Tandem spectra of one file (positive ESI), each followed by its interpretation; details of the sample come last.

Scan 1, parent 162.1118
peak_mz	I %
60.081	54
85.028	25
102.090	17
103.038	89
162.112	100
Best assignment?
The ion is C7H16NO3+. Estimated probability 1.00. Observed at 1.3 min.
Annotated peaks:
  60.081: C3H10N+ loss of C4H6O3
  85.028: C4H5O2+ loss of C3H11NO
  103.038: C4H7O3+ loss of C3H9N
  162.112: C7H16NO3+ (precursor)

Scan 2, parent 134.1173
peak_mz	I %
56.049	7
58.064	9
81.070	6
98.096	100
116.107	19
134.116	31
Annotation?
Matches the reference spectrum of Diisopropanolamine. Formula C6H15NO2, ion [M+H]+, structure CC(O)CNCC(C)O. Observed at 1.5 min.
Annotated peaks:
  56.049: C3H6N+ loss of C3H10O2
  58.064: C3H8N+ loss of C3H8O2
  81.070: C6H9+ loss of 2 H2O + NH3
  98.096: C6H12N+ loss of 2 H2O
  116.107: C6H14NO+ loss of H2O
  134.116: C6H16NO2+ (precursor)

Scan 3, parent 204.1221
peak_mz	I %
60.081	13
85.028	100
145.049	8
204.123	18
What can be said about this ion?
The ion is C9H18NO4+. Class: Carboxylic acids and derivatives. Estimated probability 1.00. Observed at 1.8 min.
Annotated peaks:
  60.081: C3H10N+ loss of C6H8O4
  85.028: C4H5O2+ loss of C5H13NO2
  145.049: C6H9O4+ loss of C3H9N
  204.123: C9H18NO4+ (precursor)

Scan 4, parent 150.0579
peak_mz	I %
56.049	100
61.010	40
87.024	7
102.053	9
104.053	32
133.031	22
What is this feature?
Level 2: Methionine | C5H11NO2S | [M+H]+ | CSCCC(N)C(=O)O. Observed at 2.0 min.
Annotated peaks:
  56.049: C3H6N+ loss of C2H6O2S
  61.010: C2H5S+ loss of C3H7NO2
  104.053: C4H10NS+ loss of CH2O2
  133.031: C5H9O2S+ loss of NH3

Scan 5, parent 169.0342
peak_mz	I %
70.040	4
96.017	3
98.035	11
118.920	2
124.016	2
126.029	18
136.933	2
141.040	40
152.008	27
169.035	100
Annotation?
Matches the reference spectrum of Uric acid. Formula C5H4N4O3, ion [M+H]+, structure O=c1[nH]c(=O)c2[nH]c(=O)[nH]c2[nH]1. Stereochemistry is not determined. Observed at 2.3 min.
Annotated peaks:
  98.035: C3H4N3O+ loss of C2HNO2
  126.029: C4H4N3O2+ loss of HNCO
  141.040: C4H5N4O2+ loss of CO
  169.035: C5H5N4O3+ (precursor)

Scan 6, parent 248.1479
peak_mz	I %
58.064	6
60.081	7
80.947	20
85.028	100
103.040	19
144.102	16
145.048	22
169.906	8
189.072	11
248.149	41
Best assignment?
CAR 4:0;O, C11H21NO5, [M+H]+; acylcarnitine by its class-specific fragments. Observed at 2.4 min.
Annotated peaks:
  60.081: C3H10N+ loss of C8H12O5
  85.028: C4H5O2+ loss of C7H17NO3
  144.102: C7H14NO2+ loss of C4H8O3
  145.048: C6H9O4+ loss of C5H13NO
  248.149: C11H22NO5+ (precursor)

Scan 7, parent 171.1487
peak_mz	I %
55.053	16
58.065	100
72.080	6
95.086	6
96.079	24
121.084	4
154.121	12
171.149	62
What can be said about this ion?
C9H19N2O+; most likely C9H18N2O as [M+H]+. No structure assigned. Estimated probability 0.95. Observed at 2.5 min.
Structure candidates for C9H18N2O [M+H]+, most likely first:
  CC1(C)CC(=NO)CC(C)(C)N1 (38%)
  none of these (62%)
Annotated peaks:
  55.053: C4H7+ loss of C5H12N2O
  58.065: C3H8N+ loss of C6H11NO
  72.080: C4H10N+ loss of C5H9NO
  154.121: C9H16NO+ loss of NH3
  171.149: C9H19N2O+ (precursor)

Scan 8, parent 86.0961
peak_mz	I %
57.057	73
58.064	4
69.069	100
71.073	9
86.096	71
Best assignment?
C5H12N+; most likely C5H11N as [M+H]+. No structure assigned. Estimated probability 0.81. Observed at 2.8 min.
Annotated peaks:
  58.064: C3H8N+ loss of C2H4
  69.069: C5H9+ loss of NH3
  86.096: C5H12N+ (precursor)

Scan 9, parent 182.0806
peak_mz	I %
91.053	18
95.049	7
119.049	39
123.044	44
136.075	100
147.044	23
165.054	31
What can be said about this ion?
Putatively Tyrosine (C9H11NO3, [M+H]+): NC(Cc1ccc(O)cc1)C(=O)O A positional isomer or stereoisomer could give the same spectrum. Compound class: Organic acids and derivatives > Carboxylic acids and derivatives. Observed at 2.8 min.
Annotated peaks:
  95.049: C6H7O+ loss of C3H5NO2
  119.049: C8H7O+ loss of CH5NO2
  123.044: C7H7O2+ loss of C2H5NO
  136.075: C8H10NO+ loss of CH2O2
  147.044: C9H7O2+ loss of H2O + NH3
  165.054: C9H9O3+ loss of NH3

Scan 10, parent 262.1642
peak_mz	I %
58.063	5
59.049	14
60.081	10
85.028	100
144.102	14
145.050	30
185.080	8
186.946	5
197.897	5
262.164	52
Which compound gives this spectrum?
Level 3: CAR 5:0;O | C12H23NO5 | [M+H]+. Only the carbons, unsaturation and extra oxygens of the chain are known. Observed at 3.3 min.
Annotated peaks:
  59.049: C3H7O+
  60.081: C3H10N+
  85.028: C4H5O2+ loss of C8H19NO3
  144.102: C7H14NO2+ loss of C5H10O3
  145.050: C6H9O4+ loss of C6H15NO
  185.080: C9H13O4+ loss of C3H11NO
  262.164: C12H24NO5+ (precursor)

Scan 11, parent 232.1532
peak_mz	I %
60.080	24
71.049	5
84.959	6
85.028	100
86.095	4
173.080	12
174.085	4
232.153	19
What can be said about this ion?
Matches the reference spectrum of CAR 4:0: C11H22NO4, ion [M]+. The spectrum gives chain length, not branching or attachment site. Class: acylcarnitine. Observed at 4.1 min.
Annotated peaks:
  60.080: C3H10N+ loss of C8H12O4
  71.049: C4H7O+ loss of C7H15NO3
  85.028: C4H5O2+ loss of C7H17NO2
  173.080: C8H13O4+ loss of C3H9N
  232.153: C11H22NO4+ (precursor)

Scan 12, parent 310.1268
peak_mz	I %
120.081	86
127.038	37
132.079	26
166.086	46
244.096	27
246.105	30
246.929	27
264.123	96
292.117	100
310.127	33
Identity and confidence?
The ion is C15H20NO6+. Class: Carboxylic acids and derivatives. Estimated probability 0.91. Observed at 4.4 min.
Annotated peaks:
  120.081: C8H10N+ loss of C7H10O6
  127.038: C6H7O3+ loss of C9H13NO3
  132.079: C9H10N+ loss of C6H10O6
  166.086: C9H12NO2+ loss of C6H8O4
  244.096: C14H14NO3+ loss of CH6O3
  264.123: C14H18NO4+ loss of CH2O2
  292.117: C15H18NO5+ loss of H2O
  310.127: C15H20NO6+ (precursor)

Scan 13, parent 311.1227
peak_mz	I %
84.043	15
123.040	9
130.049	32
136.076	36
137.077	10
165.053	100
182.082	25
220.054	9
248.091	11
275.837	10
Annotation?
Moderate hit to Glutamyltyrosine, NC(CCC(=O)NC(Cc1ccc(O)cc1)C(=O)O)C(=O)O; C14H18N2O6 as [M+H]+. The formula is firmer than the structure. Class: Carboxylic acids and derivatives. Observed at 4.7 min.
Annotated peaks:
  123.040: C2H7N2O4+ loss of C12H12O2
  130.049: C5H8NO3+ loss of C9H11NO3
  136.076: C8H10NO+ loss of C6H9NO5
  165.053: C9H9O3+ loss of C5H10N2O3
  182.082: C12H10N2+•
  248.091: C13H14NO4+ loss of CH5NO2

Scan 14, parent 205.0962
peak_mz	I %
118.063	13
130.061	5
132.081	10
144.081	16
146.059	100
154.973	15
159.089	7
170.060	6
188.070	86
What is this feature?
Tryptophan, C11H12N2O2, [M+H]+, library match (level 2). SMILES c1(CC(N)C(=O)O)c[nH]c2ccccc12 Ambiguous: O=C(O)CNCc1c[nH]c2ccccc12 fits too. Belongs to Indoles and derivatives. Observed at 5.5 min.
Annotated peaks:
  132.081: C9H10N+ loss of C2H3NO2
  144.081: C10H10N+ loss of CH3NO2
  146.059: C9H8NO+ loss of C2H5NO
  188.070: C11H10NO2+ loss of NH3

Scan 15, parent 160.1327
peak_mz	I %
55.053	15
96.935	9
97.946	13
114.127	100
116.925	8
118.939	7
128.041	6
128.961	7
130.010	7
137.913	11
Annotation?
The ion is C8H18NO2+. Class: Carboxylic acids and derivatives. Estimated probability 1.00. Observed at 7.9 min.
Annotated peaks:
  55.053: C4H7+ loss of C4H11NO2
  114.127: C7H16N+ loss of CH2O2

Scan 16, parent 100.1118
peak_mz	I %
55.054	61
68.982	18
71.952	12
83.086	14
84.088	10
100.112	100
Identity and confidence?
The ion is C6H14N+. Class: Organonitrogen compounds. Estimated probability 1.00. Observed at 11.1 min.
Annotated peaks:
  55.054: C4H7+ loss of C2H7N
  83.086: C6H11+ loss of NH3
  100.112: C6H14N+ (precursor)

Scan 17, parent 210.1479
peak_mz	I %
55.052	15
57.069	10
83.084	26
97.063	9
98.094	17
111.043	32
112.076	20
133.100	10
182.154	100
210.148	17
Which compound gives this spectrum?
The ion is C12H20NO2+. Estimated probability 1.00. Observed at 11.1 min.
Annotated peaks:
  57.069: C4H9+ loss of C8H11NO2
  111.043: C6H7O2+ loss of C6H13N
  112.076: C6H10NO+ loss of C6H10O
  133.100: C10H13+ loss of C2H7NO2
  182.154: C11H20NO+ loss of CO
  210.148: C12H20NO2+ (precursor)

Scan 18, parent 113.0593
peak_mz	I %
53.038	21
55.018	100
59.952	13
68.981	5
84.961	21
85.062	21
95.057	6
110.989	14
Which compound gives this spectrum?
The ion is C6H9O2+. Estimated probability 0.99. Observed at 12.2 min.
Annotated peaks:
  53.038: C4H5+ loss of C2H4O2
  55.018: C3H3O+ loss of C3H6O

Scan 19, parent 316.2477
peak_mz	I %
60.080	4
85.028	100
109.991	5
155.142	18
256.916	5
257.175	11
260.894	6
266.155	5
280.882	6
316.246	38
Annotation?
CAR 10:0, C17H33NO4, [M+H]+; acylcarnitine by its class-specific fragments. Observed at 12.9 min.
Annotated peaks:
  60.080: C3H10N+
  85.028: C4H5O2+
  155.142: C10H19O+ loss of C7H15NO3
  257.175: C14H25O4+ loss of C3H9N
  316.246: C17H34NO4+ (precursor)

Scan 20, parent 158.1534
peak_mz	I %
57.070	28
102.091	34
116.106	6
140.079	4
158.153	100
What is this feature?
C9H20NO+; most likely C9H19NO as [M+H]+. No structure assigned. Estimated probability 0.96. Observed at 13.0 min.
Annotated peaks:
  57.070: C4H9+ loss of C5H11NO
  102.091: C5H12NO+ loss of C4H8
  116.106: C6H14NO+ loss of C3H6
  158.153: C9H20NO+ (precursor)

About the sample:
Species: Mus musculus
Acquired on: 6545 Q-TOF LC/MS
Run details: health: healthy; latitude and longitude as deposited: 40.00 N, 83.02 W; treatment: untreated; material: bronchoalveolar lavage fluid; extract: chloroform-methanol-water (1:3:1)
Study: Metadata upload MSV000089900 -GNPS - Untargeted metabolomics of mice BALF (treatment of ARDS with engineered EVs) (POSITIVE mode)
